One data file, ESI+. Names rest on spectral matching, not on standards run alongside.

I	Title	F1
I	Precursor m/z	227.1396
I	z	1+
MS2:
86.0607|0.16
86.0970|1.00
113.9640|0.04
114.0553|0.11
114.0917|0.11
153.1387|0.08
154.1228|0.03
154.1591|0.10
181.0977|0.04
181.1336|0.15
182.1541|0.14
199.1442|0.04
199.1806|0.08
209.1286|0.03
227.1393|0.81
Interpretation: Ion C11H19N2O3+, likely [M+H]+ of C11H18N2O3; structure open. Class: Carboxylic acids and derivatives. Eluted at 0.2 min.
Ranked candidates for C11H18N2O3 [M+H]+: CC(C)CC1NC(=O)C2C(O)CCN2C1=O: 27%; cyclo(L-Leu-L-4-Hyp), CC(C)CC1NC(=O)C2CC(O)CN2C1=O: 12%; cyclo(2-Hydroxy-Pro-Leu), CC(C)CC1NC(=O)C2(O)CCCN2C1=O: 9%; CCC(C)C1NC(=O)C2C(O)CCN2C1=O: 6%; CC(C)CC1N=C(O)C2CCC(O)N2C1=O: 6%; not listed: 40%
Annotated peaks: 86.0607 C4H8NO+; 86.0970 C5H12N+; 114.0553 C5H8NO2+; 114.0917 C6H12NO+; 153.1387 C9H17N2+ loss of C2H2O3; 181.1336 C10H17N2O+ loss of CH2O2; 199.1442 C10H19N2O2+ loss of CO; 227.1393 C11H19N2O3+ (precursor)

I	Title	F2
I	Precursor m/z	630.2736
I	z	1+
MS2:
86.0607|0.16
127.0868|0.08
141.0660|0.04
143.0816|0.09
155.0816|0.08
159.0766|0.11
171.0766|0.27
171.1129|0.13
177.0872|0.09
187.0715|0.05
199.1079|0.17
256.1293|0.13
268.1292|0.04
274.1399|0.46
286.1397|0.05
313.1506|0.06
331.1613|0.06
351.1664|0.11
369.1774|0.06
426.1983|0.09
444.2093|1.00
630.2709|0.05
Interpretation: Ion C25H40N7O12+, likely [M+H]+ of C25H39N7O12; structure open. Eluted at 0.8 min.
Ranked candidates for C25H39N7O12 [M+H]+: CC(O)C(NC(=O)C1CCCN1C(=O)CNC(=O)C1CC(O)CN1C(=O)C(CCC(=O)O)NC(=O)CN)C(=O)NCC(=O)O (in silico): 15%; not listed: 85%
Annotated peaks: 86.0607 C4H8NO+; 127.0868 C6H11N2O+; 141.0660 C6H9N2O2+; 143.0816 C6H11N2O2+; 155.0816 C7H11N2O2+; 159.0766 C6H11N2O3+; 171.0766 C7H11N2O3+; 171.1129 C8H15N2O2+; 177.0872 C6H13N2O4+; 187.0715 C7H11N2O4+; 199.1079 C9H15N2O3+; 256.1293 C11H18N3O4+; 268.1292 C12H18N3O4+; 274.1399 C11H20N3O5+; 286.1397 C12H20N3O5+; 630.2709 C25H40N7O12+ (precursor)

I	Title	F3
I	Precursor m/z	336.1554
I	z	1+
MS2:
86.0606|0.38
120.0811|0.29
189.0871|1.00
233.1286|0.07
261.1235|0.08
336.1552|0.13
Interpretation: Ion C16H22N3O5+, likely [M+H]+ of C16H21N3O5; structure open. Class: Carboxylic acids and derivatives. Eluted at 0.9 min.
Ranked candidates for C16H21N3O5 [M+H]+: NC(Cc1ccccc1)C(=O)N1CC(O)CC1C(=O)NCC(=O)O (in silico): 22%; not listed: 78%
Annotated peaks: 86.0606 C4H8NO+; 120.0811 C8H10N+; 189.0871 C7H13N2O4+; 233.1286 C13H17N2O2+; 261.1235 C14H17N2O3+ loss of C2H5NO2; 336.1552 C16H22N3O5+ (precursor)

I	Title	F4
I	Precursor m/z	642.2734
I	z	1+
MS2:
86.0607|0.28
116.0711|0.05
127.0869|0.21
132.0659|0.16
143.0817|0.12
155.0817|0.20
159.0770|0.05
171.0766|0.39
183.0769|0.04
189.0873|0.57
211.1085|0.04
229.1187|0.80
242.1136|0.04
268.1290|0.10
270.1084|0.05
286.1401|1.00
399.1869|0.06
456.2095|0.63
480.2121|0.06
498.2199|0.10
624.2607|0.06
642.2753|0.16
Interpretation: Ion C26H40N7O12+, likely [M+H]+ of C26H39N7O12; structure open. Eluted at 0.7 min.
Annotated peaks: 86.0607 C4H8NO+; 116.0711 C5H10NO2+; 127.0869 C6H11N2O+; 132.0659 C5H10NO3+; 143.0817 C6H11N2O2+; 155.0817 C7H11N2O2+; 159.0770 C6H11N2O3+; 171.0766 C7H11N2O3+; 189.0873 C7H13N2O4+; 211.1085 C10H15N2O3+; 229.1187 C10H17N2O4+; 268.1290 C12H18N3O4+; 270.1084 C11H16N3O5+; 286.1401 C12H20N3O5+; 498.2199 C21H32N5O9+; 642.2753 C26H40N7O12+ (precursor)

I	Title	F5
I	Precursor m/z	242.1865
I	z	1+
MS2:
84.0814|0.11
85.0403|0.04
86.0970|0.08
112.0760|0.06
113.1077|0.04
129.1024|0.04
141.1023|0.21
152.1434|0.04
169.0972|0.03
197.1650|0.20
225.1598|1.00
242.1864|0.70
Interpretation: Ion formula C12H24N3O2+; adduct and structure open. Eluted at 0.9 min.
Annotated peaks: 84.0814 C5H10N+; 85.0403 C3H5N2O+; 86.0970 C5H12N+; 112.0760 C6H10NO+; 113.1077 C6H13N2+; 129.1024 C6H13N2O+; 141.1023 C7H13N2O+; 197.1650 C11H21N2O+ loss of CH3NO; 225.1598 C12H21N2O2+ loss of NH3; 242.1864 C12H24N3O2+ (precursor)

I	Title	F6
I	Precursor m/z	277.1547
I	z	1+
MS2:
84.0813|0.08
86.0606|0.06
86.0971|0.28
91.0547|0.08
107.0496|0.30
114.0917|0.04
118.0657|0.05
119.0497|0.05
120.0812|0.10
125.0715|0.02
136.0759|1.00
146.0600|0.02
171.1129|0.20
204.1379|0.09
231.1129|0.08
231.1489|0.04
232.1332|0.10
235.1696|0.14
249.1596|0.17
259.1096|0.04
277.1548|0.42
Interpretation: [M+H]+ of C15H20N2O3. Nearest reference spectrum Cyclo(Tyr-Leu), CC(C)CC1NC(=O)C(Cc2ccc(O)cc2)NC1=O; the fit is partial, so an isomer is as likely. Eluted at 0.3 min.
Annotated peaks: 84.0813 C5H10N+; 86.0971 C5H12N+; 91.0547 C7H7+; 107.0496 C7H7O+; 114.0917 C6H12NO+; 118.0657 C8H8N+; 119.0497 C8H7O+; 136.0759 C8H10NO+; 171.1129 C8H15N2O2+; 204.1379 C13H18NO+ loss of C2H3NO2; 232.1332 C14H18NO2+ loss of CH3NO; 249.1596 C14H21N2O2+ loss of CO; 277.1548 C15H21N2O3+ (precursor)

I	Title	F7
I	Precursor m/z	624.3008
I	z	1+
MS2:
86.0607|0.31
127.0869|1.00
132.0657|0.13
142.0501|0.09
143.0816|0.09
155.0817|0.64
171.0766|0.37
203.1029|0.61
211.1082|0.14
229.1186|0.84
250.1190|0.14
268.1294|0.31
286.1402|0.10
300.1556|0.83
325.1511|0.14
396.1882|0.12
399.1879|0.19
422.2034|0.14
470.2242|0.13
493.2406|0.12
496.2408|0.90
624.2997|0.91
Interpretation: Ion C27H42N7O10+, likely [M+H]+ of C27H41N7O10; structure open. Eluted at 0.9 min.
Annotated peaks: 86.0607 C4H8NO+; 127.0869 C6H11N2O+; 132.0657 C5H10NO3+; 142.0501 C6H8NO3+; 143.0816 C6H11N2O2+; 155.0817 C7H11N2O2+; 171.0766 C7H11N2O3+; 203.1029 C8H15N2O4+; 211.1082 C10H15N2O3+; 229.1186 C10H17N2O4+; 250.1190 C12H16N3O3+; 268.1294 C12H18N3O4+; 286.1402 C12H20N3O5+; 300.1556 C13H22N3O5+; 399.1879 C17H27N4O7+; 470.2242 C20H32N5O8+; 493.2406 C22H33N6O7+; 496.2408 C22H34N5O8+; 624.2997 C27H42N7O10+ (precursor)

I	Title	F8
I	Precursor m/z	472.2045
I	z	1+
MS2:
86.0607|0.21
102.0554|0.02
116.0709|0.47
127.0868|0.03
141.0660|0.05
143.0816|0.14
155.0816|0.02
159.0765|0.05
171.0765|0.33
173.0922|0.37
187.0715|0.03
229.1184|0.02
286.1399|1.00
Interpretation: Ion C19H30N5O9+, likely [M+H]+ of C19H29N5O9; structure open. Class: Carboxylic acids and derivatives. Eluted at 0.8 min.
Ranked candidates for C19H29N5O9 [M+H]+: NCC(=O)NC(CCC(=O)O)C(=O)N1CC(O)CC1C(=O)NCC(=O)N1CCCC1C(=O)O (in silico): 16%; not listed: 84%
Annotated peaks: 86.0607 C4H8NO+; 116.0709 C5H10NO2+; 141.0660 C6H9N2O2+; 143.0816 C6H11N2O2+; 159.0765 C6H11N2O3+; 171.0765 C7H11N2O3+; 173.0922 C7H13N2O3+; 286.1399 C12H20N3O5+

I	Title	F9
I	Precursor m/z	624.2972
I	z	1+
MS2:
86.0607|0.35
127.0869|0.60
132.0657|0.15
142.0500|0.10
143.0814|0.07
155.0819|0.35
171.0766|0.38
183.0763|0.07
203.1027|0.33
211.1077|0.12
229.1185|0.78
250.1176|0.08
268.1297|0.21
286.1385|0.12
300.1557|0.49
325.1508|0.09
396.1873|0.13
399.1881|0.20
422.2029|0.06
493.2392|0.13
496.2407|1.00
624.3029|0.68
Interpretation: Ion C27H42N7O10+, likely [M+H]+ of C27H41N7O10; structure open. Eluted at 0.8 min.
Annotated peaks: 86.0607 C4H8NO+; 127.0869 C6H11N2O+; 132.0657 C5H10NO3+; 142.0500 C6H8NO3+; 143.0814 C6H11N2O2+; 155.0819 C7H11N2O2+; 171.0766 C7H11N2O3+; 183.0763 C8H11N2O3+; 203.1027 C8H15N2O4+; 211.1077 C10H15N2O3+; 229.1185 C10H17N2O4+; 268.1297 C12H18N3O4+; 300.1557 C13H22N3O5+; 399.1881 C17H27N4O7+; 496.2407 C22H34N5O8+; 624.3029 C27H42N7O10+ (precursor)

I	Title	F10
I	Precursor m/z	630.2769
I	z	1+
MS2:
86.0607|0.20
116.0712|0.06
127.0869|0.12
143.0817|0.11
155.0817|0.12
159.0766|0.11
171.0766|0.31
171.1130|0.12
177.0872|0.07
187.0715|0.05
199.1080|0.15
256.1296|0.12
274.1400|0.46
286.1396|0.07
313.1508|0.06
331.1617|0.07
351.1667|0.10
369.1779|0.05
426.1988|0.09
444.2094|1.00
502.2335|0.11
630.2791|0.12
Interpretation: Ion C25H40N7O12+, likely [M+H]+ of C25H39N7O12; structure open. Eluted at 0.9 min.
Ranked candidates for C25H39N7O12 [M+H]+: CC(O)C(NC(=O)C1CCCN1C(=O)CNC(=O)C1CC(O)CN1C(=O)C(CCC(=O)O)NC(=O)CN)C(=O)NCC(=O)O (in silico): 15%; not listed: 85%
Annotated peaks: 86.0607 C4H8NO+; 116.0712 C5H10NO2+; 127.0869 C6H11N2O+; 143.0817 C6H11N2O2+; 155.0817 C7H11N2O2+; 159.0766 C6H11N2O3+; 171.0766 C7H11N2O3+; 171.1130 C8H15N2O2+; 177.0872 C6H13N2O4+; 187.0715 C7H11N2O4+; 199.1080 C9H15N2O3+; 256.1296 C11H18N3O4+; 274.1400 C11H20N3O5+; 286.1396 C12H20N3O5+; 630.2791 C25H40N7O12+ (precursor)

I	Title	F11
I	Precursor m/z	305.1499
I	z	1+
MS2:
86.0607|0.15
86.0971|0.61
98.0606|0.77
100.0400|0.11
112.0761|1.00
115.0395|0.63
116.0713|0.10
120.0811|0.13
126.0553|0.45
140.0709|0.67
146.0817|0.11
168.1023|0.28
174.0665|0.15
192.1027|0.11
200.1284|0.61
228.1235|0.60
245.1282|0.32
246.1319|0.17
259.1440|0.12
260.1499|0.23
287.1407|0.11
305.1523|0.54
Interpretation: Not annotated. Eluted at 0.5 min.

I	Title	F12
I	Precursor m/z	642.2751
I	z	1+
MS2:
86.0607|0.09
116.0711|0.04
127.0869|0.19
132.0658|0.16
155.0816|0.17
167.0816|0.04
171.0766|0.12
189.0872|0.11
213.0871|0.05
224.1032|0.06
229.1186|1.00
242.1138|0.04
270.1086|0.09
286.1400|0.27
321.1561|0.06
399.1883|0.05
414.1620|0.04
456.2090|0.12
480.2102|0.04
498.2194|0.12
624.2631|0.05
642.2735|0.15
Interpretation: Ion C26H40N7O12+, likely [M+H]+ of C26H39N7O12; structure open. Eluted at 0.9 min.
Annotated peaks: 86.0607 C4H8NO+; 127.0869 C6H11N2O+; 132.0658 C5H10NO3+; 155.0816 C7H11N2O2+; 171.0766 C7H11N2O3+; 189.0872 C7H13N2O4+; 213.0871 C9H13N2O4+; 224.1032 C10H14N3O3+; 229.1186 C10H17N2O4+; 242.1138 C10H16N3O4+; 270.1086 C11H16N3O5+; 286.1400 C12H20N3O5+; 498.2194 C21H32N5O9+; 624.2631 C26H38N7O11+ loss of H2O; 642.2735 C26H40N7O12+ (precursor)

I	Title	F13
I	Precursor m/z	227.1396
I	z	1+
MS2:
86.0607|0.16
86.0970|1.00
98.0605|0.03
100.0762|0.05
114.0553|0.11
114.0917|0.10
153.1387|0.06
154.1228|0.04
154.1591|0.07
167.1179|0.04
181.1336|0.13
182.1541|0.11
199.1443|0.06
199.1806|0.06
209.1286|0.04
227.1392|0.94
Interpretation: Ion C11H19N2O3+, likely [M+H]+ of C11H18N2O3; structure open. Eluted at 0.4 min.
Ranked candidates for C11H18N2O3 [M+H]+: cyclo(L-Leu-L-4-Hyp), CC(C)CC1NC(=O)C2CC(O)CN2C1=O: 15%; CC(C)CC1NC(=O)C2C(O)CCN2C1=O: 11%; CCC(C)C1NC(=O)C2CC(O)CN2C1=O: 6%; CCC(C)C1NC(=O)C2C(O)CCN2C1=O: 4%; CC(C)CC1N=C(O)C2CCC(O)N2C1=O: 3%; not listed: 61%
Annotated peaks: 86.0607 C4H8NO+; 86.0970 C5H12N+; 100.0762 C5H10NO+; 114.0553 C5H8NO2+; 114.0917 C6H12NO+; 153.1387 C9H17N2+ loss of C2H2O3; 167.1179 C9H15N2O+ loss of C2H4O2; 181.1336 C10H17N2O+ loss of CH2O2; 199.1443 C10H19N2O2+ loss of CO; 227.1392 C11H19N2O3+ (precursor)

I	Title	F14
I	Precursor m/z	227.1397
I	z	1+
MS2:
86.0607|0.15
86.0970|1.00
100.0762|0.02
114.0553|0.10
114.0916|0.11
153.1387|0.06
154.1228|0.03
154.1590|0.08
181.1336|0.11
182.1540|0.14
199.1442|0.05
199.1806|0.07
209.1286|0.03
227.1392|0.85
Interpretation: Ion C11H19N2O3+, likely [M+H]+ of C11H18N2O3; structure open. Class: Carboxylic acids and derivatives. Eluted at 0.5 min.
Ranked candidates for C11H18N2O3 [M+H]+: cyclo(L-Leu-L-4-Hyp), CC(C)CC1NC(=O)C2CC(O)CN2C1=O: 15%; CC(C)CC1NC(=O)C2C(O)CCN2C1=O: 11%; CCC(C)C1NC(=O)C2CC(O)CN2C1=O: 6%; CCC(C)C1NC(=O)C2C(O)CCN2C1=O: 4%; CC(C)CC1N=C(O)C2CCC(O)N2C1=O: 3%; not listed: 61%
Annotated peaks: 86.0607 C4H8NO+; 86.0970 C5H12N+; 114.0553 C5H8NO2+; 114.0916 C6H12NO+; 153.1387 C9H17N2+ loss of C2H2O3; 181.1336 C10H17N2O+ loss of CH2O2; 199.1442 C10H19N2O2+ loss of CO; 227.1392 C11H19N2O3+ (precursor)

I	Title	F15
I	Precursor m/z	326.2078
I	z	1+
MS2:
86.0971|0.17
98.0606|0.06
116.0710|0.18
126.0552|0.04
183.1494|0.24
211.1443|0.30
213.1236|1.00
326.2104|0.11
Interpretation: Ion C16H28N3O4+, likely [M+H]+ of C16H27N3O4; structure open. Class: Polypeptides. Eluted at 0.9 min.
Ranked candidates for C16H27N3O4 [M+H]+: Ile-Pro-Pro, CCC(C)C(N)C(=O)N1CCCC1C(=O)N1CCCC1C(=O)O: 47%; Leu-Pro-Pro, CC(C)CC(N)C(=O)N1CCCC1C(=O)N1CCCC1C(=O)O: 32%; not listed: 21%
Annotated peaks: 86.0971 C5H12N+; 98.0606 C5H8NO+; 116.0710 C5H10NO2+; 183.1494 C10H19N2O+; 211.1443 C11H19N2O2+; 213.1236 C10H17N2O3+; 326.2104 C16H28N3O4+ (precursor)

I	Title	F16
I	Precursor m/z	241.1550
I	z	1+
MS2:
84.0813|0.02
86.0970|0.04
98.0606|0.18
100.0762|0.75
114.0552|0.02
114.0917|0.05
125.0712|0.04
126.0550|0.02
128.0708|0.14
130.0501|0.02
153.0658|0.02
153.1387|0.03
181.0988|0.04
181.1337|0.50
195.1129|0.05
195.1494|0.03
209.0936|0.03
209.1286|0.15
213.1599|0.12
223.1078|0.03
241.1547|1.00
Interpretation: Ion C12H21N2O3+, likely [M+H]+ of C12H20N2O3; structure open. Class: Carboxylic acids and derivatives. Eluted at 0.4 min.
Ranked candidates for C12H20N2O3 [M+H]+: Gallaecimonamide B, COC12CCCN1C(=O)C(CC(C)C)NC2=O: 21%; Methylcordysinin A, COC1CCC2C(=O)NC(CC(C)C)C(=O)N12: 13%; not listed: 66%
Annotated peaks: 86.0970 C5H12N+; 98.0606 C5H8NO+; 100.0762 C5H10NO+; 114.0917 C6H12NO+; 125.0712 C6H9N2O+; 128.0708 C6H10NO2+; 181.1337 C10H17N2O+ loss of C2H4O2; 195.1129 C10H15N2O2+ loss of C2H6O; 209.1286 C11H17N2O2+ loss of CH4O; 213.1599 C11H21N2O2+ loss of CO; 241.1547 C12H21N2O3+ (precursor)

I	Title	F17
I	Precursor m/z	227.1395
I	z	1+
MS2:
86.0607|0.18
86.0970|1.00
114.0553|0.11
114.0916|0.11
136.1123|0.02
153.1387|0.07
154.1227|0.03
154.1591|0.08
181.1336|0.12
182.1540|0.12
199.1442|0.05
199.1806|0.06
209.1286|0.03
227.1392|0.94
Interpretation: Ion C11H19N2O3+, likely [M+H]+ of C11H18N2O3; structure open. Class: Carboxylic acids and derivatives. Eluted at 0.8 min.
Ranked candidates for C11H18N2O3 [M+H]+: CC(C)CC1NC(=O)C2C(O)CCN2C1=O: 27%; cyclo(L-Leu-L-4-Hyp), CC(C)CC1NC(=O)C2CC(O)CN2C1=O: 12%; cyclo(2-Hydroxy-Pro-Leu), CC(C)CC1NC(=O)C2(O)CCCN2C1=O: 9%; CCC(C)C1NC(=O)C2C(O)CCN2C1=O: 6%; CC(C)CC1N=C(O)C2CCC(O)N2C1=O: 6%; not listed: 40%
Annotated peaks: 86.0607 C4H8NO+; 86.0970 C5H12N+; 114.0553 C5H8NO2+; 114.0916 C6H12NO+; 153.1387 C9H17N2+ loss of C2H2O3; 181.1336 C10H17N2O+ loss of CH2O2; 199.1442 C10H19N2O2+ loss of CO; 227.1392 C11H19N2O3+ (precursor)

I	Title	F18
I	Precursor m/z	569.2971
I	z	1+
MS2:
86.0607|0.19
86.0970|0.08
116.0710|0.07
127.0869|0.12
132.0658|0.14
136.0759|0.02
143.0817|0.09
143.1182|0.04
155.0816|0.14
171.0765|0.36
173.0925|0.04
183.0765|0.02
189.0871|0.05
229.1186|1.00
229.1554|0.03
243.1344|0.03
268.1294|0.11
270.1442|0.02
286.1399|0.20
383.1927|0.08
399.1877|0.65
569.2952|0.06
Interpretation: Ion C25H41N6O9+, likely [M+H]+ of C25H40N6O9; structure open. Eluted at 0.4 min.
Ranked candidates for C25H40N6O9 [M+H]+: CC(C)CC(NC(=O)CN)C(=O)N1CC(O)CC1C(=O)NCC(=O)N1CCCC1C(=O)N1CC(O)CC1C(=O)O (in silico): 8%; CCC(C)C(NC(=O)CN)C(=O)N1CC(O)CC1C(=O)NCC(=O)N1CCCC1C(=O)N1CC(O)CC1C(=O)O (in silico): 3%; not listed: 89%
Annotated peaks: 86.0607 C4H8NO+; 86.0970 C5H12N+; 116.0710 C5H10NO2+; 127.0869 C6H11N2O+; 132.0658 C5H10NO3+; 143.0817 C6H11N2O2+; 143.1182 C7H15N2O+; 155.0816 C7H11N2O2+; 171.0765 C7H11N2O3+; 173.0925 C7H13N2O3+; 189.0871 C7H13N2O4+; 229.1186 C10H17N2O4+; 268.1294 C12H18N3O4+; 286.1399 C12H20N3O5+; 383.1927 C17H27N4O6+; 399.1877 C17H27N4O7+; 569.2952 C25H41N6O9+ (precursor)

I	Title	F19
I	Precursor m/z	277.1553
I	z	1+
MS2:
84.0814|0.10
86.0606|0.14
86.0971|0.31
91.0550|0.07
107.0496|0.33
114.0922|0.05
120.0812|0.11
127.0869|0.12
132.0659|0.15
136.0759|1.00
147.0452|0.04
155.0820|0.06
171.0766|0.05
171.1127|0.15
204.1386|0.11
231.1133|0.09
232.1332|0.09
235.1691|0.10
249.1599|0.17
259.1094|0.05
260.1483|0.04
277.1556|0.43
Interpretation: C15H20N2O3, [M+H]+: Cyclo(Tyr-Leu) or an isomer (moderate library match). O=C1NC(CC(C)C)C(=O)NC1Cc1ccc(O)cc1. Eluted at 0.2 min.
Annotated peaks: 84.0814 C5H10N+; 86.0971 C5H12N+; 91.0550 C7H7+; 107.0496 C7H7O+; 114.0922 C6H12NO+; 136.0759 C8H10NO+; 147.0452 C9H7O2+; 171.1127 C8H15N2O2+; 204.1386 C13H18NO+ loss of C2H3NO2; 232.1332 C14H18NO2+ loss of CH3NO; 249.1599 C14H21N2O2+ loss of CO; 277.1556 C15H21N2O3+ (precursor)

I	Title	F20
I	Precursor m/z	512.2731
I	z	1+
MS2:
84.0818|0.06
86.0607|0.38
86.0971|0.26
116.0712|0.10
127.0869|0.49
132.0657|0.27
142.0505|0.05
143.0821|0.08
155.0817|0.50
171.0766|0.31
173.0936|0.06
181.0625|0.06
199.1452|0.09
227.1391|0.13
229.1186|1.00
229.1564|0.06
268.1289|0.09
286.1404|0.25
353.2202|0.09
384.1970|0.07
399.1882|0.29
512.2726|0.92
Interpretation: Ion C23H38N5O8+, likely [M+H]+ of C23H37N5O8; structure open. Eluted at 0.5 min.
Annotated peaks: 84.0818 C5H10N+; 86.0607 C4H8NO+; 86.0971 C5H12N+; 116.0712 C5H10NO2+; 127.0869 C6H11N2O+; 132.0657 C5H10NO3+; 142.0505 C6H8NO3+; 143.0821 C6H11N2O2+; 155.0817 C7H11N2O2+; 171.0766 C7H11N2O3+; 199.1452 C10H19N2O2+; 227.1391 C11H19N2O3+; 229.1186 C10H17N2O4+; 268.1289 C12H18N3O4+; 286.1404 C12H20N3O5+; 399.1882 C17H27N4O7+; 512.2726 C23H38N5O8+ (precursor)

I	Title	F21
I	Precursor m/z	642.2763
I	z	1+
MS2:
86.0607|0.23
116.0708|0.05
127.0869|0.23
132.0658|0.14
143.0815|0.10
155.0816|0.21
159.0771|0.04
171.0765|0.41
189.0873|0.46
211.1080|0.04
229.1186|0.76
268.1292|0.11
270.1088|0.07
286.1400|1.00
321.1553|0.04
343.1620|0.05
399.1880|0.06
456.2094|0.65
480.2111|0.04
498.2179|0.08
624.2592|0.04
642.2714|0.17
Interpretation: Ion C26H40N7O12+, likely [M+H]+ of C26H39N7O12; structure open. Eluted at 0.7 min.
Annotated peaks: 86.0607 C4H8NO+; 116.0708 C5H10NO2+; 127.0869 C6H11N2O+; 132.0658 C5H10NO3+; 143.0815 C6H11N2O2+; 155.0816 C7H11N2O2+; 171.0765 C7H11N2O3+; 189.0873 C7H13N2O4+; 229.1186 C10H17N2O4+; 268.1292 C12H18N3O4+; 270.1088 C11H16N3O5+; 286.1400 C12H20N3O5+; 480.2111 C21H30N5O8+; 642.2714 C26H40N7O12+ (precursor)

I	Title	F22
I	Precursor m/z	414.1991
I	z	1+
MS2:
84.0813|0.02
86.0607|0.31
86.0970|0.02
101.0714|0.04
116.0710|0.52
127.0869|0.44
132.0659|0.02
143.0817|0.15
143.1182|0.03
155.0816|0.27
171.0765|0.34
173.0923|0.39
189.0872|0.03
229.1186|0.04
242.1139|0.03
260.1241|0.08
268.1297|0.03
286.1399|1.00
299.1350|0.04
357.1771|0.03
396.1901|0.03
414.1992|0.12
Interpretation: Ion C17H28N5O7+, likely [M+H]+ of C17H27N5O7; structure open. Eluted at 0.8 min.
Annotated peaks: 86.0607 C4H8NO+; 101.0714 C4H9N2O+; 116.0710 C5H10NO2+; 127.0869 C6H11N2O+; 143.0817 C6H11N2O2+; 155.0816 C7H11N2O2+; 171.0765 C7H11N2O3+; 173.0923 C7H13N2O3+; 260.1241 C10H18N3O5+; 286.1399 C12H20N3O5+; 414.1992 C17H28N5O7+ (precursor)

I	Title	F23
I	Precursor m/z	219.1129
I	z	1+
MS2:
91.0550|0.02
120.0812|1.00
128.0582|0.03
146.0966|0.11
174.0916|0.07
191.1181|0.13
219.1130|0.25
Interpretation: Ion formula C12H15N2O2+; adduct and structure open. Eluted at 0.2 min.
Ranked candidates for C12H14N2O2 [M+H]+: Cyclo(L-Phe-Ala), CC1NC(=O)C(Cc2ccccc2)NC1=O: 28%; not listed: 72%
Annotated peaks: 120.0812 C8H10N+ loss of C4H5NO2; 146.0966 C10H12N+ loss of C2H3NO2; 174.0916 C11H12NO+ loss of CH3NO; 191.1181 C11H15N2O+ loss of CO; 219.1130 C12H15N2O2+ (precursor)

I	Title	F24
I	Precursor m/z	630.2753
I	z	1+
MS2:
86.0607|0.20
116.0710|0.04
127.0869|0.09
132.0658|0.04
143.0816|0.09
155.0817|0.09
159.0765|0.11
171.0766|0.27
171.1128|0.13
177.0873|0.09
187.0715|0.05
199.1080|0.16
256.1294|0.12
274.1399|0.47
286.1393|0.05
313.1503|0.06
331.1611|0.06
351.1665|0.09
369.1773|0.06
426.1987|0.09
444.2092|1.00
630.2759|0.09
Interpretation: Ion C25H40N7O12+, likely [M+H]+ of C25H39N7O12; structure open. Class: Polypeptides. Eluted at 0.7 min.
Ranked candidates for C25H39N7O12 [M+H]+: CC(O)C(NC(=O)C1CCCN1C(=O)CNC(=O)C1CC(O)CN1C(=O)C(CCC(=O)O)NC(=O)CN)C(=O)NCC(=O)O (in silico): 15%; not listed: 85%
Annotated peaks: 86.0607 C4H8NO+; 116.0710 C5H10NO2+; 127.0869 C6H11N2O+; 132.0658 C5H10NO3+; 143.0816 C6H11N2O2+; 155.0817 C7H11N2O2+; 159.0765 C6H11N2O3+; 171.0766 C7H11N2O3+; 171.1128 C8H15N2O2+; 177.0873 C6H13N2O4+; 187.0715 C7H11N2O4+; 199.1080 C9H15N2O3+; 256.1294 C11H18N3O4+; 274.1399 C11H20N3O5+; 630.2759 C25H40N7O12+ (precursor)

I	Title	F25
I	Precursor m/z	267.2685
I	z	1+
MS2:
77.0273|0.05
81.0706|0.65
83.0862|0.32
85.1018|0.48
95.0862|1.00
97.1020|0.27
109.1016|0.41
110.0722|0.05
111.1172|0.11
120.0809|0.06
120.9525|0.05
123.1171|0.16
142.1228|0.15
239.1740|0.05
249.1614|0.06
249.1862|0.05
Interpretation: Ion formula C18H35O+; adduct and structure open. Eluted at 0.3 min.
Ranked candidates for C18H36O2 [M+H-H2O]+: stearic acid, CCCCCCCCCCCCCCCCCC(=O)O: 10%; not listed: 90%
Annotated peaks: 81.0706 C6H9+; 83.0862 C6H11+; 85.1018 C6H13+; 95.0862 C7H11+; 97.1020 C7H13+; 109.1016 C8H13+; 111.1172 C8H15+; 123.1171 C9H15+

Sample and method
Sample origin: Alteromonas
Instrument: Q Exactive
Preparation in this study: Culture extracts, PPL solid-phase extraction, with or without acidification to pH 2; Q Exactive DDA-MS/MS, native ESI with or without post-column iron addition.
Medium: iron-supplemented medium
Genotype: wild type
Extract: PPL SPE, acidified to pH 2
Title: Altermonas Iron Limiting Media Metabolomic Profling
